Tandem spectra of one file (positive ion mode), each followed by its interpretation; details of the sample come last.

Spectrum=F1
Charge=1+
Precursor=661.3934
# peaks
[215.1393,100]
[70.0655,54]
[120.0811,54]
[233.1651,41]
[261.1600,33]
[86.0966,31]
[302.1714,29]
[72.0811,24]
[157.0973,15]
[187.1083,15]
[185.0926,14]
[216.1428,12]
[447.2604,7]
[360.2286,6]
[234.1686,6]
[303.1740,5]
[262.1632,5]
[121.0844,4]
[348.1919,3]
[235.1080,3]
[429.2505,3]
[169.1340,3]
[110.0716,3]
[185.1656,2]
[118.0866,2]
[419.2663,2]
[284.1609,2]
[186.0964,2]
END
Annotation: C33H53N6O8+; most likely C33H52N6O8 as [M+H]+. No structure assigned. Likely class: Polypeptides. Elutes at 2.8 min.
Ranked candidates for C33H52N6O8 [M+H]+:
  CC(C)CC(NC(=O)C(N)Cc1ccccc1)C(=O)NC(C(=O)NC(CO)C(=O)N1CCCC1C(=O)NC(C(=O)O)C(C)C)C(C)C (in silico) (14%)
  other (86%)
Assigned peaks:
  70.0655: C4H8N+
  72.0811: C4H10N+
  86.0966: C5H12N+
  120.0811: C8H10N+
  157.0973: C7H13N2O2+
  185.0926: C8H13N2O3+
  187.1083: C8H15N2O3+
  215.1393: C10H19N2O3+
  233.1651: C14H21N2O+
  261.1600: C15H21N2O2+
  302.1714: C13H24N3O5+
  360.2286: C20H30N3O3+
  447.2604: C23H35N4O5+

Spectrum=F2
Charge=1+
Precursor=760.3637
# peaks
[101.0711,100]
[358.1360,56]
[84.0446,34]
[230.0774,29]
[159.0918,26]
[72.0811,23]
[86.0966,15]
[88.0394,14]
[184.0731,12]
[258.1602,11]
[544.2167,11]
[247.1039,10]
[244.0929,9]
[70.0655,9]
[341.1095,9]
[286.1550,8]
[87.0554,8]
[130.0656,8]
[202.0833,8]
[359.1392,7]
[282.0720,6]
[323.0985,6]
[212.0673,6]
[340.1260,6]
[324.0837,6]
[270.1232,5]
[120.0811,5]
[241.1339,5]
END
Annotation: C34H50N9O11+; most likely C34H49N9O11 as [M+H]+. No structure assigned. Likely class: Polypeptides. Elutes at 2.6 min.
Ranked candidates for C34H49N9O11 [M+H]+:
  CC(C)C(NC(=O)C(NC(=O)C(Cc1c[nH]c2ccccc12)NC(=O)C(CCC(N)=O)NC(=O)C(CC(=O)O)NC(=O)C(N)CC(N)=O)C(C)C)C(=O)O (in silico) (20%)
  other (80%)
Assigned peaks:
  70.0655: C4H8N+
  72.0811: C4H10N+
  84.0446: C4H6NO+
  86.0966: C5H12N+
  87.0554: C3H7N2O+
  88.0394: C3H6NO2+
  101.0711: C4H9N2O+
  120.0811: C8H10N+
  130.0656: C9H8N+
  159.0918: C10H11N2+
  184.0731: C9H12O4+•
  212.0673: C8H10N3O4+
  230.0774: C8H12N3O5+
  241.1339: C15H17N2O+
  244.0929: C9H14N3O5+
  247.1039: C8H15N4O5+
  258.1602: C15H20N3O+
  282.0720: C11H12N3O6+
  286.1550: C16H20N3O2+
  340.1260: C13H18N5O6+
  544.2167: C24H30N7O8+

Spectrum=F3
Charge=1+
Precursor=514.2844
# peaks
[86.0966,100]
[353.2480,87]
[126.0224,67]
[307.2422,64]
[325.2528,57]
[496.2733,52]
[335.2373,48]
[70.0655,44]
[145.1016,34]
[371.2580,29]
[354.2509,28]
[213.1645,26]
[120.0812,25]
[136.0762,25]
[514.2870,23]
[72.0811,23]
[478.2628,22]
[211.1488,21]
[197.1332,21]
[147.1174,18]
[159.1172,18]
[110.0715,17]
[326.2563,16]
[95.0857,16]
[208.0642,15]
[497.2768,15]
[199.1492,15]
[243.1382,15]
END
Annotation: Ion formula C26H44NO7S+; adduct and structure open. Likely class: Steroids and steroid derivatives. Elutes at 2.6 min.
Assigned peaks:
  70.0655: C4H8N+
  72.0811: C4H10N+
  86.0966: C5H12N+
  95.0857: C7H11+
  120.0812: C8H10N+
  126.0224: C2H8NO3S+
  136.0762: C8H10NO+
  145.1016: C11H13+
  147.1174: C11H15+
  159.1172: C12H15+
  197.1332: C15H17+
  199.1492: C15H19+
  208.0642: C7H14NO4S+
  211.1488: C16H19+
  213.1645: C16H21+
  243.1382: C16H19O2+
  307.2422: C23H31+
  325.2528: C23H33O+
  335.2373: C24H31O+
  353.2480: C24H33O2+
  371.2580: C24H35O3+
  478.2628: C26H40NO5S+ loss of 2 H2O
  496.2733: C26H42NO6S+ loss of H2O
  514.2870: C26H44NO7S+ precursor

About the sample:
Organism or sample type: Mus musculus
Mass spectrometer: Q-Exactive
Material: feces
Data set: assorted dataset
Keywords: hypoxia atherosclerosis sleep apnea
